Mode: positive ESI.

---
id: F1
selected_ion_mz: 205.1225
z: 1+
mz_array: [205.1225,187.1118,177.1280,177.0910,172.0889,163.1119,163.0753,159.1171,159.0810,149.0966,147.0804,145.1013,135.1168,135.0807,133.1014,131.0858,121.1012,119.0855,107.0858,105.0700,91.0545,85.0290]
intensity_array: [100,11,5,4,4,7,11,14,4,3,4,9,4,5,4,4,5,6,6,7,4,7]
assignment: ["precursor","C13H15O+ (loss of H2O)","C12H17O+ (loss of CO)","C11H13O2+ (loss of C2H4)","C12H12O+•","C11H15O+ (loss of C2H2O)","C10H11O2+ (loss of C3H6)","C12H15+ (loss of CH2O2)","C11H11O+ (loss of C2H6O)","C10H13O+ (loss of C3H4O)","C10H11O+ (loss of C3H6O)","C11H13+ (loss of C2H4O2)","C10H15+ (loss of C3H2O2)","C9H11O+ (loss of C4H6O)","C10H13+ (loss of C3H4O2)","C10H11+ (loss of C3H6O2)","C9H13+ (loss of C4H4O2)","C9H11+ (loss of C4H6O2)","C8H11+ (loss of C5H6O2)","C8H9+ (loss of C5H8O2)","C7H7+ (loss of C6H10O2)","C4H5O2+ (loss of C9H12)"]
Result: Composition C13H17O2+; not identified further. RT = 8.5 min

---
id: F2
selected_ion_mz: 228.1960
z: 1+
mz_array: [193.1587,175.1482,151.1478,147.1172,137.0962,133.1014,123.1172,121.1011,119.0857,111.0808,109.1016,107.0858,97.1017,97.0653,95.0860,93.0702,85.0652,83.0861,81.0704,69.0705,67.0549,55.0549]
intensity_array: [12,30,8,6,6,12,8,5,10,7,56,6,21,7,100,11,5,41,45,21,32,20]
assignment: ["C13H21O+ (loss of H2O + NH3)","C13H19+ (loss of 2 H2O + NH3)","C11H19+ (loss of C2H7NO2)","C11H15+ (loss of C2H11NO2)",null,"C10H13+ (loss of C3H13NO2)","C9H15+ (loss of C4H11NO2)","C9H13+ (loss of C4H13NO2)","C9H11+ (loss of C4H15NO2)","C7H11O+ (loss of C6H15NO)","C8H13+ (loss of C5H13NO2)","C8H11+ (loss of C5H15NO2)","C7H13+ (loss of C6H13NO2)","C6H9O+ (loss of C7H17NO)","C7H11+ (loss of C6H15NO2)","C7H9+ (loss of C6H17NO2)","C5H9O+ (loss of C8H17NO)","C6H11+ (loss of C7H15NO2)","C6H9+ (loss of C7H17NO2)","C5H9+ (loss of C8H17NO2)","C5H7+ (loss of C8H19NO2)","C4H7+ (loss of C9H19NO2)"]
Result: Composition C13H26NO2+; not identified further. Class: Fatty Acyls. RT = 7.4 min

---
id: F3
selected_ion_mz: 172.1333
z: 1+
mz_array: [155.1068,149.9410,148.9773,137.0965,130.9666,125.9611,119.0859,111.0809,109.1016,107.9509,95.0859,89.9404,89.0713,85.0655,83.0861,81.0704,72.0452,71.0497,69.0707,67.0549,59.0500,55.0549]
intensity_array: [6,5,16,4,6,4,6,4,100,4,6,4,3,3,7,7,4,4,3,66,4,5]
assignment: ["C9H15O2+ (loss of NH3)",null,null,"C9H13O+ (loss of H2O + NH3)",null,null,"C9H11+ (loss of 2 H2O + NH3)","C7H11O+ (loss of C2H7NO)","C8H13+ (loss of CH5NO2)",null,"C7H11+ (loss of C2H7NO2)",null,null,null,"C6H11+ (loss of C3H7NO2)","C6H9+ (loss of C3H9NO2)",null,"C4H7O+ (loss of C5H11NO)",null,"C5H7+ (loss of C4H11NO2)","C3H7O+ (loss of C6H11NO)","C4H7+ (loss of C5H11NO2)"]
Result: Ion C9H18NO2+, likely [M+NH4]+ of C9H14O2; structure open. RT = 3.5 min

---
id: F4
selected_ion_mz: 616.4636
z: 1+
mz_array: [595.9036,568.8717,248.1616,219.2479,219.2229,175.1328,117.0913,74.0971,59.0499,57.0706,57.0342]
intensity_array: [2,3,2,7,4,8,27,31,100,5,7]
assignment: [null,null,null,null,null,"C9H19O3+","C6H13O2+",null,"C3H7O+","C4H9+","C3H5O+"]
Result: Composition C30H66NO11+; not identified further. Class: Organooxygen compounds. RT = 8.3 min

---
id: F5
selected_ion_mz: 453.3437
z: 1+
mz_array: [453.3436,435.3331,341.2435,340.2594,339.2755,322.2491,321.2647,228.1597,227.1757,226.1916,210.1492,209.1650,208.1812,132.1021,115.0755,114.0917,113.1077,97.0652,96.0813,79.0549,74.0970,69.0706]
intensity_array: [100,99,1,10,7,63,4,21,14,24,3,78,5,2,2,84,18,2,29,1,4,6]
assignment: ["precursor","C24H43N4O3+ (loss of H2O)",null,"C18H34N3O3+ (loss of C6H11NO)","C18H35N4O2+ (loss of C6H10O2)","C18H32N3O2+ (loss of C6H13NO2)",null,"C12H22NO3+","C12H23N2O2+","C12H24N3O+",null,"C12H21N2O+","C12H22N3+",null,null,"C6H12NO+","C6H13N2+",null,"C6H10N+",null,"C4H12N+","C5H9+"]
Result: Composition C24H45N4O4+; not identified further. Class: Lactams. RT = 3.8 min

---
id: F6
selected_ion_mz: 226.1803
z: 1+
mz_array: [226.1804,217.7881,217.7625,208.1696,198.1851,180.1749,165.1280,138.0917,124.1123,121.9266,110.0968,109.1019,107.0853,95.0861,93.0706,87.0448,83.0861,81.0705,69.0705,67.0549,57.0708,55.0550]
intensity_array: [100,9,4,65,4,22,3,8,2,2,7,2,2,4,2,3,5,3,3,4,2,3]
assignment: ["precursor",null,null,"C13H22NO+ (loss of H2O)","C12H24NO+ (loss of CO)","C12H22N+ (loss of CH2O2)","C11H17O+ (loss of C2H7NO)","C8H12NO+ (loss of C5H12O)",null,null,"C7H12N+ (loss of C6H12O2)",null,null,"C7H11+ (loss of C6H13NO2)",null,"C4H7O2+ (loss of C9H17N)","C6H11+ (loss of C7H13NO2)",null,"C5H9+ (loss of C8H15NO2)","C5H7+ (loss of C8H17NO2)",null,"C4H7+ (loss of C9H17NO2)"]
Result: Composition C13H24NO2+; not identified further. RT = 6.7 min

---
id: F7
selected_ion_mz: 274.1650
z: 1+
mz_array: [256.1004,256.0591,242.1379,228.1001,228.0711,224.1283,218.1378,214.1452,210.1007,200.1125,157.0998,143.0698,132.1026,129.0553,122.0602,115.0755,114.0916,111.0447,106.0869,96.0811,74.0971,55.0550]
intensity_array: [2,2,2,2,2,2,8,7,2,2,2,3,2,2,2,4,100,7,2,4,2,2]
assignment: [null,null,null,null,null,null,null,"C11H20NO3+ (loss of C2H4O2)",null,null,null,null,null,null,null,null,"C6H12NO+ (loss of C7H12O4)","C6H7O2+ (loss of C7H17NO3)",null,null,null,null]
Result: Ion C13H24NO5+, likely [M+H]+ of C13H23NO5; structure open. RT = 4.1 min.
Ranked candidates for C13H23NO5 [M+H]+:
12% O=C(O)CCCCCNC(=O)CCCCCC(=O)O (in silico)
8% 6-[(6-methoxy-6-oxohexyl)amino]-6-oxohexanoic acid, COC(=O)CCCCCNC(=O)CCCCC(=O)O
3% NCCCCCC(=O)OC(=O)CCCCCC(=O)O (in silico)
77% something else

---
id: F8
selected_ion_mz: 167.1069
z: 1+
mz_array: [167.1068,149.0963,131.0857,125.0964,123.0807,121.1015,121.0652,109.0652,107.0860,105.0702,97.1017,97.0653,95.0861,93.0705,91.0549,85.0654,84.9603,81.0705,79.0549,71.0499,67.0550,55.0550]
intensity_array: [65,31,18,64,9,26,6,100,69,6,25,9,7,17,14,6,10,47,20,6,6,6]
assignment: ["precursor","C10H13O+ (loss of H2O)","C10H11+ (loss of 2 H2O)","C8H13O+ (loss of C2H2O)","C8H11O+ (loss of C2H4O)","C9H13+ (loss of CH2O2)","C8H9O+ (loss of C2H6O)","C7H9O+ (loss of C3H6O)","C8H11+ (loss of C2H4O2)","C8H9+ (loss of C2H6O2)","C7H13+ (loss of C3H2O2)","C6H9O+ (loss of C4H6O)","C7H11+ (loss of C3H4O2)","C7H9+ (loss of C3H6O2)","C7H7+ (loss of C3H8O2)","C5H9O+ (loss of C5H6O)",null,"C6H9+ (loss of C4H6O2)","C6H7+ (loss of C4H8O2)","C4H7O+ (loss of C6H8O)","C5H7+ (loss of C5H8O2)","C4H7+ (loss of C6H8O2)"]
Result: Composition C10H15O2+; not identified further. RT = 5.1 min

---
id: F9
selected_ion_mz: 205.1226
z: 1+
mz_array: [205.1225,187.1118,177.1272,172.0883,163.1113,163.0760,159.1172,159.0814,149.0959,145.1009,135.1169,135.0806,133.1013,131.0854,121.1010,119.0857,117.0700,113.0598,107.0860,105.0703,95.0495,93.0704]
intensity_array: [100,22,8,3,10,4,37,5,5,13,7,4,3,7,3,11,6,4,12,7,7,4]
assignment: ["precursor","C13H15O+ (loss of H2O)","C12H17O+ (loss of CO)",null,"C11H15O+ (loss of C2H2O)","C10H11O2+ (loss of C3H6)","C12H15+ (loss of CH2O2)","C11H11O+ (loss of C2H6O)","C10H13O+ (loss of C3H4O)","C11H13+ (loss of C2H4O2)","C10H15+ (loss of C3H2O2)","C9H11O+ (loss of C4H6O)","C10H13+ (loss of C3H4O2)","C10H11+ (loss of C3H6O2)","C9H13+ (loss of C4H4O2)","C9H11+ (loss of C4H6O2)","C9H9+ (loss of C4H8O2)","C6H9O2+ (loss of C7H8)","C8H11+ (loss of C5H6O2)","C8H9+ (loss of C5H8O2)","C6H7O+ (loss of C7H10O)","C7H9+ (loss of C6H8O2)"]
Result: Composition C13H17O2+; not identified further. RT = 8.7 min

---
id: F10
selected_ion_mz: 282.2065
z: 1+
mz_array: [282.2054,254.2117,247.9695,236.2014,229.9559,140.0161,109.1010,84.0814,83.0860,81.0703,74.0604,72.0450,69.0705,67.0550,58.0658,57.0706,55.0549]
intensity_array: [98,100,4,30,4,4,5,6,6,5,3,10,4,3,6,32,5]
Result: Unknown. RT = 7.7 min

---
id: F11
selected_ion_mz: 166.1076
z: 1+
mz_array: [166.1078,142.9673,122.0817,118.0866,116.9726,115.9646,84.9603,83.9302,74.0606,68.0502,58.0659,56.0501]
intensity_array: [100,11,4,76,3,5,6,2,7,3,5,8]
assignment: ["precursor",null,"C4H12NO3+ (loss of C2H4O)","C5H12NO2+ (loss of CH4O2)",null,null,null,null,"C3H8NO+ (loss of C3H8O3)","C4H6N+ (loss of C2H10O4)","C3H8N+ (loss of C3H8O4)","C3H6N+ (loss of C3H10O4)"]
Result: Composition C6H16NO4+; not identified further. RT = 8.5 min.
Ranked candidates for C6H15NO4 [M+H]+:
48% 2-hydroxy-N,N-bis(2-hydroxyethyl)ethanamine oxide, [O-][N+](CCO)(CCO)CCO
52% something else

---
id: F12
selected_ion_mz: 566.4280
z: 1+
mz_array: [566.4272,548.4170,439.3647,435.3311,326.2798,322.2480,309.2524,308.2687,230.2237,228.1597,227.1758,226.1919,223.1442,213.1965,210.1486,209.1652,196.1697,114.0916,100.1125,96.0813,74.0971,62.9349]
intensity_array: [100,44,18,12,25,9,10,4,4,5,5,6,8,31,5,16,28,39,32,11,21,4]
assignment: ["precursor","C30H54N5O4+ (loss of H2O)","C24H47N4O3+ (loss of C6H9NO2)",null,null,null,"C16H31N5O+•",null,"C12H28N3O+","C12H22NO3+","C12H23N2O2+","C12H24N3O+","C12H19N2O2+","C12H25N2O+",null,"C12H21N2O+","C12H22NO+","C6H12NO+","C6H14N+","C6H10N+","C4H12N+",null]
Result: Ion C30H56N5O5+, likely [M+H]+ of C30H55N5O5; structure open. Class: Lactams. RT = 4.5 min

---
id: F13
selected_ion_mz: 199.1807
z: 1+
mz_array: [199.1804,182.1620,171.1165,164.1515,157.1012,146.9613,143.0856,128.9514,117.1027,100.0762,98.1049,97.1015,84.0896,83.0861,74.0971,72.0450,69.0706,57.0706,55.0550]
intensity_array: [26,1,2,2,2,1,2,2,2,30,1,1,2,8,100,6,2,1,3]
assignment: ["precursor",null,null,null,null,null,null,null,null,"C5H10NO+ (loss of C6H13N)",null,null,null,"C6H11+ (loss of C5H12N2O)","C4H12N+ (loss of C7H11NO)","C3H6NO+ (loss of C8H17N)",null,null,null]
Result: Ion C11H23N2O+, likely [M+H]+ of C11H22N2O; structure open. Class: Organic carbonic acids and derivatives. RT = 6.7 min.
Ranked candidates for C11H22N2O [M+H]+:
20% 3-cyclohexyl-1,1-diethylurea, CCN(CC)C(=O)NC1CCCCC1
80% something else

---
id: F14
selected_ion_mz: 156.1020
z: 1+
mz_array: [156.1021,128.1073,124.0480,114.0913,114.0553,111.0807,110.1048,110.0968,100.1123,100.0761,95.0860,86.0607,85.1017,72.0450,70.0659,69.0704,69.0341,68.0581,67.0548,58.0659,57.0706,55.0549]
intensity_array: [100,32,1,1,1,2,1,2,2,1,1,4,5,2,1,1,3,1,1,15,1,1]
assignment: ["precursor","C7H14NO+ (loss of CO)",null,null,null,"C7H11O+ (loss of CH3NO)",null,"C7H12N+ (loss of CH2O2)","C6H14N+ (loss of C2O2)",null,null,"C4H8NO+ (loss of C4H6O)","C6H13+ (loss of C2HNO2)","C3H6NO+ (loss of C5H8O)",null,null,"C4H5O+ (loss of C4H9NO)",null,null,"C3H8N+ (loss of C5H6O2)",null,null]
Result: Composition C8H14NO2+; not identified further. RT = 3.3 min

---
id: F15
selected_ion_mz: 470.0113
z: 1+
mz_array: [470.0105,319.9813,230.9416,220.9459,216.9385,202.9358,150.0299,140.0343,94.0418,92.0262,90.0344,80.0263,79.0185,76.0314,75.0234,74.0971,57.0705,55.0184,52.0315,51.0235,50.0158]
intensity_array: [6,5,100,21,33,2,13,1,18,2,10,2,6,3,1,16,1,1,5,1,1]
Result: [M]+, C19H13IN5O2, O=[N+]([O-])c1ccc(-[n+]2nc(-c3ccccc3)nn2-c2ccc(I)cc2)cc1, Iodonitrotetrazolium [level 2]. Class: Organoheterocyclic compounds / Azoles. RT = 6.6 min

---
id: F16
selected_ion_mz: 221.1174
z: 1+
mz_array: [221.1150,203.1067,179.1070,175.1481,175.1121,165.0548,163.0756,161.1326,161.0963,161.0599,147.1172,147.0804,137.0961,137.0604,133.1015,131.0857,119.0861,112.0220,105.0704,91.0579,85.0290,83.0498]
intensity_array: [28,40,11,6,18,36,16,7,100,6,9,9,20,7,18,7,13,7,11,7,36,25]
assignment: [null,"C13H15O2+ (loss of H2O)","C11H15O2+ (loss of C2H2O)",null,"C12H15O+ (loss of CH2O2)","C9H9O3+ (loss of C4H8)","C10H11O2+ (loss of C3H6O)",null,"C11H13O+ (loss of C2H4O2)","C10H9O2+ (loss of C3H8O)","C11H15+ (loss of C2H2O3)","C10H11O+ (loss of C3H6O2)","C9H13O+ (loss of C4H4O2)","C8H9O2+ (loss of C5H8O)","C10H13+ (loss of C3H4O3)","C10H11+ (loss of C3H6O3)","C9H11+ (loss of C4H6O3)",null,"C8H9+ (loss of C5H8O3)",null,"C4H5O2+ (loss of C9H12O)","C5H7O+ (loss of C8H10O2)"]
Result: Composition C13H17O3+; not identified further. RT = 5.8 min

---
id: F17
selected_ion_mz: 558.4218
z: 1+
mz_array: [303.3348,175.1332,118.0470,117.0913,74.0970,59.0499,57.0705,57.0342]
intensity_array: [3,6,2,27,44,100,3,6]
assignment: [null,"C9H19O3+",null,"C6H13O2+",null,"C3H7O+",null,"C3H5O+"]
Result: Composition C27H60NO10+; not identified further. Class: Organooxygen compounds. RT = 7.6 min

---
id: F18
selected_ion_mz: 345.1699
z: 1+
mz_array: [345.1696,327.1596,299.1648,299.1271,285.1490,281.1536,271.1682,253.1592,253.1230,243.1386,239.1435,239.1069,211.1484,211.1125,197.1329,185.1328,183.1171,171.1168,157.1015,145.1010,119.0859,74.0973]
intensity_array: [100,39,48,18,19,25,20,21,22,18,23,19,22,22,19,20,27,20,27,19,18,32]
assignment: ["precursor","C20H23O4+ (loss of H2O)","C19H23O3+ (loss of CH2O2)",null,"C18H21O3+ (loss of C2H4O2)","C19H21O2+ (loss of CH2O2 + H2O)",null,"C18H21O+ (loss of C2H4O4)","C17H17O2+ (loss of C3H8O3)","C16H19O2+ (loss of C4H6O3)","C17H19O+ (loss of C3H6O4)","C16H15O2+ (loss of C4H10O3)","C16H19+ (loss of C4H6O5)","C15H15O+ (loss of C5H10O4)","C15H17+ (loss of C5H8O5)","C14H17+ (loss of C6H8O5)","C14H15+ (loss of C6H10O5)","C13H15+ (loss of C7H10O5)","C12H13+ (loss of C8H12O5)","C11H13+","C9H11+",null]
Result: Composition C20H25O5+; not identified further. RT = 6.4 min

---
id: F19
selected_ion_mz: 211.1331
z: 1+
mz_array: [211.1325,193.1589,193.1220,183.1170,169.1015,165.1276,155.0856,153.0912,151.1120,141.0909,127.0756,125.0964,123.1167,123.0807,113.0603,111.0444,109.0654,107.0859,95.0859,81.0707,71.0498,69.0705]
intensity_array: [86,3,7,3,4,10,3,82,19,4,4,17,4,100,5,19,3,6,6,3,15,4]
assignment: ["precursor",null,"C12H17O2+ (loss of H2O)",null,null,"C11H17O+ (loss of CH2O2)",null,"C9H13O2+ (loss of C3H6O)","C10H15O+ (loss of C2H4O2)","C8H13O2+ (loss of C4H6O)",null,"C8H13O+ (loss of C4H6O2)","C9H15+ (loss of C3H4O3)","C8H11O+ (loss of C4H8O2)","C6H9O2+ (loss of C6H10O)","C6H7O2+ (loss of C6H12O)",null,"C8H11+ (loss of C4H8O3)","C7H11+ (loss of C5H8O3)",null,"C4H7O+ (loss of C8H12O2)","C5H9+ (loss of C7H10O3)"]
Result: Composition C12H19O3+; not identified further. RT = 6.0 min

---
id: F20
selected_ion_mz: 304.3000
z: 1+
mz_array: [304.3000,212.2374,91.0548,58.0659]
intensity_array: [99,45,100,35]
assignment: ["precursor","C14H30N+ (loss of C7H8)","C7H7+","C3H8N+"]
Result: [M]+ of C21H38N: Benzododecinium, CCCCCCCCCCCC[N+](C)(C)Cc1ccccc1, or an isomer much like it. Class: Benzene and substituted derivatives. RT = 8.8 min.
Ranked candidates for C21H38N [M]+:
97% Benzododecinium, CCCCCCCCCCCC[N+](C)(C)Cc1ccccc1
3% something else

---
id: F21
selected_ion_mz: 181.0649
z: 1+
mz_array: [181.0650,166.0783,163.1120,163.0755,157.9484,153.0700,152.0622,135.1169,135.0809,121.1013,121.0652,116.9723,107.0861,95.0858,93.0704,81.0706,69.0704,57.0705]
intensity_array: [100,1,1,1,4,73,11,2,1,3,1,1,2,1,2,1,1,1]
assignment: [null,null,null,null,null,"C12H9+ (loss of CO)","C12H8+•",null,null,null,null,null,null,null,null,null,null,null]
Result: Composition C13H9O+; not identified further. RT = 7.6 min.
Ranked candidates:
30% Fluorenone, O=C1c2ccccc2-c2ccccc21 as [M+H]+
3% 2-phenylbenzoic acid, O=C(O)c1ccccc1-c1ccccc1 as [M+H-H2O]+
67% something else

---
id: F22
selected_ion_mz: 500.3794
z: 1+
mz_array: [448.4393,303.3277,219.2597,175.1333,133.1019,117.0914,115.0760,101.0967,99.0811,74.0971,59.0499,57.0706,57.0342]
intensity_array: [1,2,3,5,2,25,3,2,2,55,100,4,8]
assignment: [null,null,null,"C9H19O3+",null,"C6H13O2+",null,null,null,null,"C3H7O+","C4H9+","C3H5O+"]
Result: Composition C24H54NO9+; not identified further. Class: Organooxygen compounds. RT = 6.9 min

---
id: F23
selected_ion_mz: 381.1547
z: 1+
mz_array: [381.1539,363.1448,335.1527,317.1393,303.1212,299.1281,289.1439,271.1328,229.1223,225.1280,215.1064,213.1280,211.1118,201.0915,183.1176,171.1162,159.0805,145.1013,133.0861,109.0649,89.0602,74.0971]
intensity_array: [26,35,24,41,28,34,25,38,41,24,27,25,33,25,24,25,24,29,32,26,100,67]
assignment: ["precursor","C19H23O7+ (loss of H2O)",null,"C18H21O5+ (loss of CH2O2 + H2O)",null,"C18H19O4+ (loss of CH6O4)","C17H21O4+ (loss of C2H4O4)","C17H19O3+ (loss of C2H6O5)","C15H17O2+ (loss of C4H8O6)","C16H17O+ (loss of C3H8O7)","C14H15O2+ (loss of C5H10O6)","C15H17O+ (loss of C4H8O7)","C15H15O+ (loss of C4H10O7)","C13H13O2+ (loss of C6H12O6)","C14H15+ (loss of C5H10O8)",null,"C11H11O+","C11H13+","C6H13O3+","C7H9O+","C4H9O2+",null]
Result: Ion C19H25O8+, likely [M+H]+ of C19H24O8; structure open. RT = 4.3 min

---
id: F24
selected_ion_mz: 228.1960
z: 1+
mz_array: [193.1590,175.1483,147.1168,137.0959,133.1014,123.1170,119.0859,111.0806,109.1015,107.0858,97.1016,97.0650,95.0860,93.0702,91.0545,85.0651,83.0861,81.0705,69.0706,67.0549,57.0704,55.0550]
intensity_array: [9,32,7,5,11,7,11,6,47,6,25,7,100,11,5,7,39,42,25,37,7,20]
assignment: ["C13H21O+ (loss of H2O + NH3)","C13H19+ (loss of 2 H2O + NH3)","C11H15+ (loss of C2H11NO2)",null,"C10H13+ (loss of C3H13NO2)","C9H15+ (loss of C4H11NO2)","C9H11+ (loss of C4H15NO2)","C7H11O+ (loss of C6H15NO)","C8H13+ (loss of C5H13NO2)","C8H11+ (loss of C5H15NO2)","C7H13+ (loss of C6H13NO2)","C6H9O+ (loss of C7H17NO)","C7H11+ (loss of C6H15NO2)","C7H9+ (loss of C6H17NO2)","C7H7+ (loss of C6H19NO2)","C5H9O+ (loss of C8H17NO)","C6H11+ (loss of C7H15NO2)","C6H9+ (loss of C7H17NO2)","C5H9+ (loss of C8H17NO2)","C5H7+ (loss of C8H19NO2)","C4H9+ (loss of C9H17NO2)","C4H7+ (loss of C9H19NO2)"]
Result: Composition C13H26NO2+; not identified further. Class: Fatty Acyls. RT = 7.3 min

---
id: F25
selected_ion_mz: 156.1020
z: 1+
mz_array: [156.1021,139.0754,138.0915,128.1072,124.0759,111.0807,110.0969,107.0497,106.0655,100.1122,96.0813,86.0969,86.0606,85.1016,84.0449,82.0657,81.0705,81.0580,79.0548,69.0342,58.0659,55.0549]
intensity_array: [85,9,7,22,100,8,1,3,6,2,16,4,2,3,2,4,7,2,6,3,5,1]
assignment: ["precursor","C8H11O2+ (loss of NH3)","C8H12NO+ (loss of H2O)","C7H14NO+ (loss of CO)","C7H10NO+ (loss of CH4O)","C7H11O+ (loss of CH3NO)",null,null,"C7H8N+ (loss of CH6O2)",null,"C6H10N+ (loss of C2H4O2)",null,null,null,null,"C5H8N+ (loss of C3H6O2)","C6H9+ (loss of C2H5NO2)",null,"C6H7+ (loss of C2H7NO2)",null,"C3H8N+ (loss of C5H6O2)",null]
Result: Composition C8H14NO2+; not identified further. RT = 3.6 min

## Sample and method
Source given for the study: environmental samples
Instrument: Q Exactive HF
Study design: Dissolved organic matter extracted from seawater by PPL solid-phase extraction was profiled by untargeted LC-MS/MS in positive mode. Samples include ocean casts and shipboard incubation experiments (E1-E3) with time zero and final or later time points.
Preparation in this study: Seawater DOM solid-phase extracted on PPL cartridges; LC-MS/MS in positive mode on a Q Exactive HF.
Run details: material: seawater dissolved organic matter; setting: incubation experiment E1; method: LC-MS/MS positive mode, Q Exactive HF; extract: PPL solid-phase extraction
Title: LC-MS/MS based non-targeted metabolomics from PPL solid-phase-extracted DOM from EXPORTS
Keywords: DOM, LC-MS/MS
Repository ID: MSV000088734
